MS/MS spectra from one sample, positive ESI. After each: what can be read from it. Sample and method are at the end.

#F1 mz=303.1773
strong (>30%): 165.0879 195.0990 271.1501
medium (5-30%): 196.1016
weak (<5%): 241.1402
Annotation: Composition C11H23N6O4+; not identified further. Estimated probability 0.90. Eluted at 2.8 min.
Fragment ions: 271.1501: C10H19N6O3+ (loss of CH4O); 195.0990: C9H13N3O2+•

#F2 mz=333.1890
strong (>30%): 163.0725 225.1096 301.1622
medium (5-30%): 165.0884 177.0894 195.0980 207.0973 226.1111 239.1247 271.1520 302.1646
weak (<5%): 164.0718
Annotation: Ion C12H25N6O5+, likely [M+H]+ of C12H24N6O5; structure open. Estimated probability 0.96. Eluted at 3.0 min.
Fragment ions: 301.1622: C11H21N6O4+ (loss of CH4O); 271.1520: C10H19N6O3+ (loss of C2H6O2); 239.1247: C9H15N6O2+ (loss of C3H10O3); 225.1096: C10H15N3O3+•; 207.0973: C7H15N2O5+ (loss of C5H10N4); 195.0980: C6H15N2O5+ (loss of C6H10N4); 165.0884: C6H9N6+ (loss of C6H16O5); 163.0725: C6H7N6+ (loss of C6H18O5)
Ranked candidates for C12H24N6O5 [M+H]+: COCN(COC)c1nc(NCO)nc(N(COC)COC)n1: 0.47; COCNc1nc(N(CO)COC)nc(N(COC)COC)n1: 0.30; none of these: 0.23

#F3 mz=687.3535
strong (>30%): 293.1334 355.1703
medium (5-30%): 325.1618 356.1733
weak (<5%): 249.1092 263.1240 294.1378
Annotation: Ion C24H48N12NaO10+, likely [2M+Na]+ of C12H24N6O5; structure open. This ion alone may not settle the call. Estimated probability 0.91. Eluted at 3.0 min.

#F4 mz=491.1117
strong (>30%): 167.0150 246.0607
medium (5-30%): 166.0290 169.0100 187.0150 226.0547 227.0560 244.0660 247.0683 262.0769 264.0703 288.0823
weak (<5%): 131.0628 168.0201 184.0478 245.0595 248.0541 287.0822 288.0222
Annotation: Composition C20H25F2N2O6S2+; not identified further. Class: Benzene and substituted derivatives. Estimated probability 0.95. Eluted at 3.5 min.
Fragment ions: 226.0547: C7H13FNO4S+

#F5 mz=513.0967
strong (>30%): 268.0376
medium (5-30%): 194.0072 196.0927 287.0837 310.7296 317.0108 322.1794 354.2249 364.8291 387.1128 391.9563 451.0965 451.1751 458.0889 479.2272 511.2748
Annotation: Composition C20H24F2N2NaO6S2+; not identified further. This ion alone may not settle the call. Estimated probability 0.92. Eluted at 3.6 min.
Fragment ions: 322.1794: C19H24FN2Na+•; 196.0927: C11H12F2N+

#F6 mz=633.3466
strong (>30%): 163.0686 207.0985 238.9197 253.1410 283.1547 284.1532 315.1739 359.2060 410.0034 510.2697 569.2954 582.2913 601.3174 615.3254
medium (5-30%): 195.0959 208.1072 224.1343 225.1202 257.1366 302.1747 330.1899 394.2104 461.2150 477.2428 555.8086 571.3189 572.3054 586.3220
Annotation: No annotation. Eluted at 4.1 min.

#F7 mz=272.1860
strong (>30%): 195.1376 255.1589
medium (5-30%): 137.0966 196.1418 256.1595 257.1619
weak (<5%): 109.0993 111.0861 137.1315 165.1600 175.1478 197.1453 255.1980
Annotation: Ion C14H26NO4+, likely [M+NH4]+ of C14H22O4; structure open. Estimated probability 0.95. Eluted at 4.4 min.
Fragment ions: 255.1589: C14H23O4+ (loss of NH3); 195.1376: C12H19O2+ (loss of C2H7NO2); 137.0966: C9H13O+ (loss of C5H13NO3)
Ranked candidates for C14H22O4 [M+NH4]+: CCC1(C(C)C)OC(=O)C(=C(C)OC(C)=O)C1C: 0.16; CC(C)(C)CC(C)(C)C1=CC(=O)OC1CC(=O)O: 0.06; CCC1(CC)OC(=O)C(=C(C)OC(C)=O)C1(C)C: 0.05; none of these: 0.73

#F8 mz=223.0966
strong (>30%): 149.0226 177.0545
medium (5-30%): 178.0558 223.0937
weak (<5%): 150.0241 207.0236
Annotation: Best structure, with high confidence: Diethyl phthalate, CCOC(=O)c1ccccc1C(=O)OCC (C12H14O4, [M+H]+). Estimated probability 0.95. Eluted at 4.6 min.
Fragment ions: 223.0937: precursor; 177.0545: C10H9O3+ (loss of C2H6O); 149.0226: C8H5O3+ (loss of C4H10O)
Ranked candidates for C12H14O4 [M+H]+: Diethyl phthalate, CCOC(=O)c1ccccc1C(=O)OCC: 0.95; none of these: 0.05

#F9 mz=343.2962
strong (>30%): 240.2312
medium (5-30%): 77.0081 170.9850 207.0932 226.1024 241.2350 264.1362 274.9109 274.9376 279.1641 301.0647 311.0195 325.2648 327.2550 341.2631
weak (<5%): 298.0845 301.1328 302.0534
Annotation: Composition C19H39N2O3+; not identified further. Class: Carboxylic acids and derivatives. Estimated probability 0.95. Eluted at 4.7 min.
Fragment ions: 240.2312: C15H30NO+ (loss of C4H9NO2)

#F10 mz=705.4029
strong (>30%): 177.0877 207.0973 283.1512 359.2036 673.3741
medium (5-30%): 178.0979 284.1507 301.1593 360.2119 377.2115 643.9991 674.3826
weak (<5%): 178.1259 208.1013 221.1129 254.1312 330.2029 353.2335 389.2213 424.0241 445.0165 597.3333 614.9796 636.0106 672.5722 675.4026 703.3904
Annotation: No confident match or formula. Eluted at 5.2 min.

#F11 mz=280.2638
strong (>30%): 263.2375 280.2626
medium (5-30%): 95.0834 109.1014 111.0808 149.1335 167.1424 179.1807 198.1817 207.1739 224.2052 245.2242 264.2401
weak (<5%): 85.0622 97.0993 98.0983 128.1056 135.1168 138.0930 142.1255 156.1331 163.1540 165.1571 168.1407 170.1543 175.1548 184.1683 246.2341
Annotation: Composition C18H34NO+; not identified further. Estimated probability 0.99. Eluted at 6.7 min.
Fragment ions: 280.2626: precursor; 263.2375: C18H31O+ (loss of NH3); 207.1739: C14H23O+ (loss of C4H11N); 184.1683: C11H22NO+ (loss of C7H12); 170.1543: C10H20NO+ (loss of C8H14); 167.1424: C11H19O+ (loss of C7H15N); 135.1168: C10H15+ (loss of C8H19NO); 111.0808: C7H11O+ (loss of C11H23N); 109.1014: C8H13+ (loss of C10H21NO)

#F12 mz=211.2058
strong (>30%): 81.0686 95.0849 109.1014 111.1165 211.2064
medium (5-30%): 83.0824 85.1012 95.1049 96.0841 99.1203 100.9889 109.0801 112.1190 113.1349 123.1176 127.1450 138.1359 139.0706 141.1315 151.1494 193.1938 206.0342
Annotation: Composition C14H27O+; not identified further. Estimated probability 0.97. Eluted at 6.9 min.
Fragment ions: 211.2064: precursor; 193.1938: C14H25+ (loss of H2O); 123.1176: C9H15+ (loss of C5H12O); 111.1165: C8H15+ (loss of C6H12O); 109.1014: C8H13+ (loss of C6H14O); 95.0849: C7H11+ (loss of C7H16O); 85.1012: C6H13+ (loss of C8H14O)

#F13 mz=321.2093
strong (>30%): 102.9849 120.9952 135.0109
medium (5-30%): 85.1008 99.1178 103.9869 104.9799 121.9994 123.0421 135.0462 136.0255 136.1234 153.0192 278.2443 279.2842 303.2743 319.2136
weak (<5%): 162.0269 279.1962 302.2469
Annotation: Ion C16H33O4S+, likely [M+H]+ of C16H32O4S; structure open. Estimated probability 0.91. Eluted at 7.1 min.
Fragment ions: 135.0462: C5H11O2S+ (loss of C11H22O2); 135.0109: C4H7O3S+ (loss of C12H26O); 120.9952: C3H5O3S+; 102.9849: C3H3O2S+; 99.1178: C7H15+; 85.1008: C6H13+

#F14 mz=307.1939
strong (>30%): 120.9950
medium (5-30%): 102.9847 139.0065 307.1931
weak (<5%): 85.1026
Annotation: Ion C15H31O4S+, likely [M+H]+ of C15H30O4S; structure open. Class: Sulfonyls. Estimated probability 0.97. Eluted at 7.5 min.
Fragment ions: 307.1931: precursor; 139.0065: C3H7O4S+ (loss of C12H24); 120.9950: C3H5O3S+ (loss of C12H26O); 102.9847: C3H3O2S+

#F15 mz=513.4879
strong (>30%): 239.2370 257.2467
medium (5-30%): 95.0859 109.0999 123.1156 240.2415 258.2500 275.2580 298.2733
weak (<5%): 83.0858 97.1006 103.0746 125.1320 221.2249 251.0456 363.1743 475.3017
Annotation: Composition C32H65O4+; not identified further. Class: Fatty Acyls. Estimated probability 1.00. Eluted at 7.5 min.
Fragment ions: 275.2580: C16H35O3+; 257.2467: C16H33O2+; 239.2370: C16H31O+; 125.1320: C9H17+; 95.0859: C7H11+; 83.0858: C6H11+

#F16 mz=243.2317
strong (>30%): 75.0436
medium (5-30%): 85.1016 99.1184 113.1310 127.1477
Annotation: Composition C15H31O2+; not identified further. Estimated probability 1.00. Eluted at 7.8 min.
Fragment ions: 127.1477: C9H19+ (loss of C6H12O2); 85.1016: C6H13+ (loss of C9H18O2); 75.0436: C3H7O2+ (loss of C12H24)
Ranked candidates for C15H30O2 [M+H]+: Dodecyl propionate, CCCCCCCCCCCCOC(=O)CC: 0.29; none of these: 0.71

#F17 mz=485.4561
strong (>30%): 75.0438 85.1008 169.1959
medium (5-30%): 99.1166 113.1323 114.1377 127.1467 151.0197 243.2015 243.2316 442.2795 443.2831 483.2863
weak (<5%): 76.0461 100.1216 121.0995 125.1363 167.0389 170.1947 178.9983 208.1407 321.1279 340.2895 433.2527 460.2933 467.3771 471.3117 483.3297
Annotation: Composition C30H61O4+; not identified further. Estimated probability 0.99. Eluted at 7.8 min.
Fragment ions: 243.2316: C15H31O2+; 169.1959: C12H25+; 113.1323: C8H17+; 99.1166: C7H15+; 85.1008: C6H13+; 75.0438: C3H7O2+
Ranked candidates for C15H30O2 [2M+H]+: Dodecyl propionate, CCCCCCCCCCCCOC(=O)CC: 0.23; 2,5,7,7-tetramethyloctyl propanoate, CCC(=O)OCC(C)CCC(C)CC(C)(C)C: 0.06; CCCCCC(CCCCC)COC(=O)CC (in silico): 0.03; 2-butyloctyl propanoate, CCCCCCC(CCCC)COC(=O)CC (in silico): 0.03; none of these: 0.65

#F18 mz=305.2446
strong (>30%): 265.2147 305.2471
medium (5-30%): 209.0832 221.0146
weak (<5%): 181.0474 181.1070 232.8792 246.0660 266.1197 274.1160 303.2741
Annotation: Composition C18H34NaO2+; not identified further. This ion alone may not settle the call. Estimated probability 0.91. Eluted at 7.9 min.

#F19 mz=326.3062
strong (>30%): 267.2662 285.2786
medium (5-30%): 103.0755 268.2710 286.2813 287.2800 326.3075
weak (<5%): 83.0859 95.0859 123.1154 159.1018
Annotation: Composition C20H40NO2+; not identified further. Estimated probability 0.95. Eluted at 8.1 min.
Fragment ions: 326.3075: precursor; 285.2786: C18H37O2+ (loss of C2H3N); 267.2662: C18H35O+ (loss of C2H5NO); 103.0755: C5H11O2+; 95.0859: C7H11+

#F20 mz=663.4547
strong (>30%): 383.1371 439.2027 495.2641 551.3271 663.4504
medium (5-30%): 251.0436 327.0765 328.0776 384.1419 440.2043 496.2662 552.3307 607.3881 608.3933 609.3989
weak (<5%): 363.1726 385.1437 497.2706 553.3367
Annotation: Tris(2,4-di-tert-butylphenyl)phosphate, C42H63O4P, [M+H]+, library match (level 2). SMILES CC(C)(C)c1ccc(OP(=O)(Oc2ccc(C(C)(C)C)cc2C(C)(C)C)Oc2ccc(C(C)(C)C)cc2C(C)(C)C)c(C(C)(C)C)c1. (Organic phosphoric acids and derivatives). Eluted at 9.8 min.
Fragment ions: 663.4504: precursor; 607.3881: C38H56O4P+ (loss of C4H8); 551.3271: C34H48O4P+ (loss of C8H16); 495.2641: C30H40O4P+ (loss of C12H24); 439.2027: C26H32O4P+; 327.0765: C18H16O4P+

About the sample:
Species: Homo sapiens
Mass spectrometer: maXis
Sample: material: saliva; method: C18 reverse phase, ESI positive, maXis; dentition stage: Mixed; clinical group: healthy, caries free; extract: methanol-water (4:1)
Project: Children Saliva
MassIVE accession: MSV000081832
